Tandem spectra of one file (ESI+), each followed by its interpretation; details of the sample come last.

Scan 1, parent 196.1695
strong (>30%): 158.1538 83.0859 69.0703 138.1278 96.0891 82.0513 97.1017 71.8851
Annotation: Composition C12H22NO+; not identified further. It comes off at 24.3 min.
Assigned peaks: 69.0703 C5H9+; 83.0859 C6H11+; 97.1017 C7H13+ (C5H9NO lost); 138.1278 C9H16N+ (C3H6O lost); 158.1538 C9H20NO+ (C3H2 lost)

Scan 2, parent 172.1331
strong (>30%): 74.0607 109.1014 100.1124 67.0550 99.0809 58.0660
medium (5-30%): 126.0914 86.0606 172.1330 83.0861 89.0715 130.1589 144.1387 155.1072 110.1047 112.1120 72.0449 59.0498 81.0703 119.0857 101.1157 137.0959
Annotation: Composition C9H18NO2+; not identified further. It comes off at 24.4 min.
Assigned peaks: 59.0498 C3H7O+; 67.0550 C5H7+; 81.0703 C6H9+ (C3H9NO2 lost); 83.0861 C6H11+ (C3H7NO2 lost); 99.0809 C6H11O+ (C3H7NO lost); 109.1014 C8H13+ (CH5NO2 lost); 119.0857 C9H11+ (2 H2O + NH3 lost); 137.0959 C9H13O+ (H2O + NH3 lost); 155.1072 C9H15O2+ (NH3 lost); 172.1330 precursor

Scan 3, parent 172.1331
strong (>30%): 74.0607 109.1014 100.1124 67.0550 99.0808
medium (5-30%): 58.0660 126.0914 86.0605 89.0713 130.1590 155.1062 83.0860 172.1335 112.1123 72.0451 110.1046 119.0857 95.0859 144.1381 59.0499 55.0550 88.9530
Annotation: Composition C9H18NO2+; not identified further. It comes off at 24.2 min.
Assigned peaks: 55.0550 C4H7+; 59.0499 C3H7O+; 67.0550 C5H7+; 83.0860 C6H11+ (C3H7NO2 lost); 95.0859 C7H11+ (C2H7NO2 lost); 99.0808 C6H11O+ (C3H7NO lost); 109.1014 C8H13+ (CH5NO2 lost); 119.0857 C9H11+ (2 H2O + NH3 lost); 155.1062 C9H15O2+ (NH3 lost); 172.1335 precursor

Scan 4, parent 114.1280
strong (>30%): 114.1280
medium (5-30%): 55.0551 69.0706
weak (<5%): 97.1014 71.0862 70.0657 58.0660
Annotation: Likely formula C7H15N ([M+H]+, ion C7H16N+). It comes off at 24.4 min.
Structure candidates for C7H15N [M+H]+, most likely first: Azocane, C1CCCNCCC1, p=0.10; 2,6-Dimethylpiperidine, CC1CCCC(C)N1, p=0.04; hept-6-en-1-amine, C=CCCCCCN, p=0.03; N-ethenyl-3-methylbutan-1-amine, C=CNCCC(C)C, p=0.03; none of these, p=0.80
Assigned peaks: 55.0551 C4H7+ (C3H9N lost); 58.0660 C3H8N+ (C4H8 lost); 69.0706 C5H9+ (C2H7N lost); 70.0657 C4H8N+ (C3H8 lost); 71.0862 C5H11+ (C2H5N lost); 97.1014 C7H13+ (NH3 lost); 114.1280 precursor

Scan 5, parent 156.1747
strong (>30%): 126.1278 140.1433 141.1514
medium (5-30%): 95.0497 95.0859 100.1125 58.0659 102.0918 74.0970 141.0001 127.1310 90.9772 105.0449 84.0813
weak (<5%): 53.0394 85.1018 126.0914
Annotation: Composition C10H22N+; not identified further. It comes off at 24.4 min.
Assigned peaks: 53.0394 C4H5+; 58.0659 C3H8N+ (C7H14 lost); 74.0970 C4H12N+ (C6H10 lost); 84.0813 C5H10N+ (C5H12 lost); 85.1018 C6H13+ (C4H9N lost); 100.1125 C6H14N+ (C4H8 lost); 126.1278 C8H16N+ (C2H6 lost); 140.1433 C9H18N+ (CH4 lost)

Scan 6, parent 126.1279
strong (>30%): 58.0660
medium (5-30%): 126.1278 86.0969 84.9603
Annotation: Composition C8H16N+; not identified further. May be an in-source fragment. It comes off at 24.4 min.
Assigned peaks: 58.0660 C3H8N+ (C5H8 lost); 86.0969 C5H12N+ (C3H4 lost); 126.1278 precursor

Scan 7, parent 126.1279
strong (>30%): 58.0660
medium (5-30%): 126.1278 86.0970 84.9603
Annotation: Composition C8H16N+; not identified further. May be an in-source fragment. It comes off at 24.3 min.
Assigned peaks: 58.0660 C3H8N+ (C5H8 lost); 86.0970 C5H12N+ (C3H4 lost); 126.1278 precursor

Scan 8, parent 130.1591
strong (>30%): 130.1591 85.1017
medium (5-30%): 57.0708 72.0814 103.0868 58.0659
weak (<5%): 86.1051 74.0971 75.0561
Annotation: Composition C8H20N+; not identified further. Class: Organonitrogen compounds. It comes off at 24.4 min.
Assigned peaks: 57.0708 C4H9+ (C4H11N lost); 58.0659 C3H8N+ (C5H12 lost); 72.0814 C4H10N+ (C4H10 lost); 74.0971 C4H12N+ (C4H8 lost); 85.1017 C6H13+ (C2H7N lost); 130.1591 precursor

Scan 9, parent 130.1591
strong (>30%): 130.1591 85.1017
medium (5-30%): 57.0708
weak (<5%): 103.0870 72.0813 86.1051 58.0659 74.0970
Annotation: Composition C8H20N+; not identified further. Class: Organonitrogen compounds. It comes off at 24.4 min.
Assigned peaks: 57.0708 C4H9+ (C4H11N lost); 58.0659 C3H8N+ (C5H12 lost); 72.0813 C4H10N+ (C4H10 lost); 74.0970 C4H12N+ (C4H8 lost); 85.1017 C6H13+ (C2H7N lost); 130.1591 precursor

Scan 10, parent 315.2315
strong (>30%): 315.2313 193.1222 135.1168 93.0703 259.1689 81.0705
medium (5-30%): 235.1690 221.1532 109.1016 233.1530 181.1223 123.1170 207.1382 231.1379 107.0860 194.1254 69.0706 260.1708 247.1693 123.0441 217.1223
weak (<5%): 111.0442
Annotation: Likely formula C21H30O2 ([M+H]+, ion C21H31O2+). It comes off at 24.2 min.
Structure candidates for C21H30O2 [M+H]+, most likely first: delta9-Tetrahydrocannabinol, CCCCCc1cc(O)c2c(c1)OC(C)(C)C1CCC(C)=CC21, p=0.21; Cannabidiol, C=C(C)C1CCC(C)=CC1c1c(O)cc(CCCCC)cc1O, p=0.19; Isotetrahydrocannabinol, C=C(C)C1CCC2(C)CC1c1c(O)cc(CCCCC)cc1O2, p=0.04; C=C(C)C1CCC=C(C)C1c1c(O)cc(CCCCC)cc1O, p=0.04; CC=CC1CCC(C)=CC1c1c(O)cc(CCCCC)cc1O, p=0.04; none of these, p=0.48
Assigned peaks: 69.0706 C5H9+; 81.0705 C6H9+; 93.0703 C7H9+; 107.0860 C8H11+; 109.1016 C8H13+; 111.0442 C6H7O2+; 123.0441 C7H7O2+; 123.1170 C9H15+; 135.1168 C10H15+; 181.1223 C11H17O2+; 193.1222 C12H17O2+; 207.1382 C13H19O2+; 217.1223 C14H17O2+ (C7H14 lost); 221.1532 C14H21O2+ (C7H10 lost); 231.1379 C15H19O2+ (C6H12 lost); 233.1530 C15H21O2+ (C6H10 lost); 235.1690 C15H23O2+ (C6H8 lost); 247.1693 C16H23O2+ (C5H8 lost); 259.1689 C17H23O2+ (C4H8 lost); 315.2313 precursor

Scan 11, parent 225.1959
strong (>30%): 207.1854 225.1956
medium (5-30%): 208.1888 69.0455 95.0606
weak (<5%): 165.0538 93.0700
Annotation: Likely formula C13H24N2O ([M+H]+, ion C13H25N2O+). It comes off at 24.2 min.
Structure candidates for C13H24N2O [M+H]+, most likely first: 1-(1H-imidazol-2-yl)decan-1-ol, CCCCCCCCCC(O)c1ncc[nH]1, p=0.36; 1-(1H-imidazol-2-yl)decan-2-ol, CCCCCCCCC(O)Cc1ncc[nH]1, p=0.12; CCCCCCCCCC(O)c1cnc[nH]1 (in silico), p=0.04; none of these, p=0.48
Assigned peaks: 69.0455 C3H5N2+; 93.0700 C7H9+; 95.0606 C5H7N2+; 207.1854 C13H23N2+ (H2O lost); 225.1956 precursor

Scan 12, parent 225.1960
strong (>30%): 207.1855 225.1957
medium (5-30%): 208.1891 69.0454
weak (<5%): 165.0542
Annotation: Likely formula C13H24N2O ([M+H]+, ion C13H25N2O+). It comes off at 24.4 min.
Structure candidates for C13H24N2O [M+H]+, most likely first: 1-(1H-imidazol-2-yl)decan-1-ol, CCCCCCCCCC(O)c1ncc[nH]1, p=0.36; 1-(1H-imidazol-2-yl)decan-2-ol, CCCCCCCCC(O)Cc1ncc[nH]1, p=0.12; CCCCCCCCCC(O)c1cnc[nH]1 (in silico), p=0.04; none of these, p=0.48
Assigned peaks: 69.0454 C3H5N2+; 207.1855 C13H23N2+ (H2O lost); 225.1957 precursor

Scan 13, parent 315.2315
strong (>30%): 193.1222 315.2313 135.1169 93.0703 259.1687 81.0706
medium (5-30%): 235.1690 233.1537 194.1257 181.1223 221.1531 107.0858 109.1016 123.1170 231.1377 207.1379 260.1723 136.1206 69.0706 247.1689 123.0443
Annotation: Likely formula C21H30O2 ([M+H]+, ion C21H31O2+). It comes off at 24.4 min.
Structure candidates for C21H30O2 [M+H]+, most likely first: delta9-Tetrahydrocannabinol, CCCCCc1cc(O)c2c(c1)OC(C)(C)C1CCC(C)=CC21, p=0.21; Cannabidiol, C=C(C)C1CCC(C)=CC1c1c(O)cc(CCCCC)cc1O, p=0.19; Isotetrahydrocannabinol, C=C(C)C1CCC2(C)CC1c1c(O)cc(CCCCC)cc1O2, p=0.04; C=C(C)C1CCC=C(C)C1c1c(O)cc(CCCCC)cc1O, p=0.04; CC=CC1CCC(C)=CC1c1c(O)cc(CCCCC)cc1O, p=0.04; none of these, p=0.48
Assigned peaks: 69.0706 C5H9+; 81.0706 C6H9+; 93.0703 C7H9+; 107.0858 C8H11+; 109.1016 C8H13+; 123.0443 C7H7O2+; 123.1170 C9H15+; 135.1169 C10H15+; 181.1223 C11H17O2+; 193.1222 C12H17O2+; 207.1379 C13H19O2+; 221.1531 C14H21O2+ (C7H10 lost); 231.1377 C15H19O2+ (C6H12 lost); 233.1537 C15H21O2+ (C6H10 lost); 235.1690 C15H23O2+ (C6H8 lost); 247.1689 C16H23O2+ (C5H8 lost); 259.1687 C17H23O2+ (C4H8 lost); 315.2313 precursor

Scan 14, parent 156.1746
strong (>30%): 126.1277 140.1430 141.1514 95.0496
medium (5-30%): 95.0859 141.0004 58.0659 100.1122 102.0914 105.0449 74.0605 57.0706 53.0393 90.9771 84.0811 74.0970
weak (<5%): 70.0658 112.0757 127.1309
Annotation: Composition C10H22N+; not identified further. It comes off at 24.3 min.
Assigned peaks: 53.0393 C4H5+; 57.0706 C4H9+ (C6H13N lost); 58.0659 C3H8N+ (C7H14 lost); 70.0658 C4H8N+ (C6H14 lost); 74.0970 C4H12N+ (C6H10 lost); 84.0811 C5H10N+ (C5H12 lost); 100.1122 C6H14N+ (C4H8 lost); 126.1277 C8H16N+ (C2H6 lost); 140.1430 C9H18N+ (CH4 lost)

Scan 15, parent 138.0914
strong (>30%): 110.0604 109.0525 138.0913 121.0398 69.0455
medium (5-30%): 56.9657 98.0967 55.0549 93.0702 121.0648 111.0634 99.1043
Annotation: Likely formula C8H11NO ([M+H]+, ion C8H12NO+). It comes off at 24.3 min.
Structure candidates for C8H11NO [M+H]+, most likely first: 4-(ethylamino)phenol, CCNc1ccc(O)cc1, p=0.15; none of these, p=0.85
Assigned peaks: 55.0549 C4H7+ (C4H5NO lost); 93.0702 C7H9+ (CH3NO lost); 109.0525 C6H7NO+•; 110.0604 C6H8NO+ (C2H4 lost); 121.0648 C8H9O+ (NH3 lost); 138.0913 precursor

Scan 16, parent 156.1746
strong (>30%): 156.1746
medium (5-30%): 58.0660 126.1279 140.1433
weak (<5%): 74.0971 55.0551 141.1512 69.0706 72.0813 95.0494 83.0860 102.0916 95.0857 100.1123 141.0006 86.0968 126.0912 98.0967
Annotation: Composition C10H22N+; not identified further. It comes off at 24.3 min.
Structure candidates for C10H22N [M]+, most likely first: 1,1,4,4-tetramethylazepan-1-ium, CC1(C)CCC[N+](C)(C)CC1, p=0.10; 1,1,2,2,3,3-hexamethylpyrrolidin-1-ium, CC1(C)CC[N+](C)(C)C1(C)C, p=0.04; none of these, p=0.86
Assigned peaks: 55.0551 C4H7+; 58.0660 C3H8N+ (C7H14 lost); 69.0706 C5H9+ (C5H13N lost); 72.0813 C4H10N+ (C6H12 lost); 74.0971 C4H12N+ (C6H10 lost); 83.0860 C6H11+ (C4H11N lost); 86.0968 C5H12N+ (C5H10 lost); 98.0967 C6H12N+ (C4H10 lost); 100.1123 C6H14N+ (C4H8 lost); 126.1279 C8H16N+ (C2H6 lost); 140.1433 C9H18N+ (CH4 lost); 156.1746 precursor

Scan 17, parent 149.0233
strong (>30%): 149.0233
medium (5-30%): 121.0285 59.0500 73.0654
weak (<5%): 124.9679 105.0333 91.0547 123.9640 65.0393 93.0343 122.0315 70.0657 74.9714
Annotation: Composition C8H5O3+; not identified further. It comes off at 24.4 min.
Assigned peaks: 65.0393 C5H5+ (C3O3 lost); 93.0343 C6H5O+ (C2O2 lost); 105.0333 C7H5O+ (CO2 lost); 121.0285 C7H5O2+ (CO lost); 149.0233 precursor

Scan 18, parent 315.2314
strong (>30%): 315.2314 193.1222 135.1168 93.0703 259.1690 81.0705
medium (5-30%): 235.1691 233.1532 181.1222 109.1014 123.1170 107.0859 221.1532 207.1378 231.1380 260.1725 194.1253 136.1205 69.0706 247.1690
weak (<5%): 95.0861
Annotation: Likely formula C21H30O2 ([M+H]+, ion C21H31O2+). It comes off at 24.4 min.
Structure candidates for C21H30O2 [M+H]+, most likely first: delta9-Tetrahydrocannabinol, CCCCCc1cc(O)c2c(c1)OC(C)(C)C1CCC(C)=CC21, p=0.21; Cannabidiol, C=C(C)C1CCC(C)=CC1c1c(O)cc(CCCCC)cc1O, p=0.19; Isotetrahydrocannabinol, C=C(C)C1CCC2(C)CC1c1c(O)cc(CCCCC)cc1O2, p=0.04; C=C(C)C1CCC=C(C)C1c1c(O)cc(CCCCC)cc1O, p=0.04; CC=CC1CCC(C)=CC1c1c(O)cc(CCCCC)cc1O, p=0.04; none of these, p=0.48
Assigned peaks: 69.0706 C5H9+; 81.0705 C6H9+; 93.0703 C7H9+; 95.0861 C7H11+; 107.0859 C8H11+; 109.1014 C8H13+; 123.1170 C9H15+; 135.1168 C10H15+; 181.1222 C11H17O2+; 193.1222 C12H17O2+; 207.1378 C13H19O2+; 221.1532 C14H21O2+ (C7H10 lost); 231.1380 C15H19O2+ (C6H12 lost); 233.1532 C15H21O2+ (C6H10 lost); 235.1691 C15H23O2+ (C6H8 lost); 247.1690 C16H23O2+ (C5H8 lost); 259.1690 C17H23O2+ (C4H8 lost); 315.2314 precursor

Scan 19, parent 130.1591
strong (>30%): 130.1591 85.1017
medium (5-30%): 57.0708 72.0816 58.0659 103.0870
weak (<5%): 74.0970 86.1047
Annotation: Composition C8H20N+; not identified further. Class: Organonitrogen compounds. It comes off at 24.2 min.
Assigned peaks: 57.0708 C4H9+ (C4H11N lost); 58.0659 C3H8N+ (C5H12 lost); 72.0816 C4H10N+ (C4H10 lost); 74.0970 C4H12N+ (C4H8 lost); 85.1017 C6H13+ (C2H7N lost); 130.1591 precursor

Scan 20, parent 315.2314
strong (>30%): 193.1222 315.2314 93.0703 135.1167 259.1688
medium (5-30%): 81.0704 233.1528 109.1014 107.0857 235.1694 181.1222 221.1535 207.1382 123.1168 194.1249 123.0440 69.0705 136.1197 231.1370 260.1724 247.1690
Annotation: Likely formula C21H30O2 ([M+H]+, ion C21H31O2+). It comes off at 24.3 min.
Structure candidates for C21H30O2 [M+H]+, most likely first: delta9-Tetrahydrocannabinol, CCCCCc1cc(O)c2c(c1)OC(C)(C)C1CCC(C)=CC21, p=0.21; Cannabidiol, C=C(C)C1CCC(C)=CC1c1c(O)cc(CCCCC)cc1O, p=0.19; Isotetrahydrocannabinol, C=C(C)C1CCC2(C)CC1c1c(O)cc(CCCCC)cc1O2, p=0.04; C=C(C)C1CCC=C(C)C1c1c(O)cc(CCCCC)cc1O, p=0.04; CC=CC1CCC(C)=CC1c1c(O)cc(CCCCC)cc1O, p=0.04; none of these, p=0.48
Assigned peaks: 69.0705 C5H9+; 81.0704 C6H9+; 93.0703 C7H9+; 107.0857 C8H11+; 109.1014 C8H13+; 123.0440 C7H7O2+; 123.1168 C9H15+; 135.1167 C10H15+; 181.1222 C11H17O2+; 193.1222 C12H17O2+; 207.1382 C13H19O2+; 221.1535 C14H21O2+ (C7H10 lost); 231.1370 C15H19O2+ (C6H12 lost); 233.1528 C15H21O2+ (C6H10 lost); 235.1694 C15H23O2+ (C6H8 lost); 247.1690 C16H23O2+ (C5H8 lost); 259.1688 C17H23O2+ (C4H8 lost); 315.2314 precursor

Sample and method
Organism listed for the study: Water
Preparation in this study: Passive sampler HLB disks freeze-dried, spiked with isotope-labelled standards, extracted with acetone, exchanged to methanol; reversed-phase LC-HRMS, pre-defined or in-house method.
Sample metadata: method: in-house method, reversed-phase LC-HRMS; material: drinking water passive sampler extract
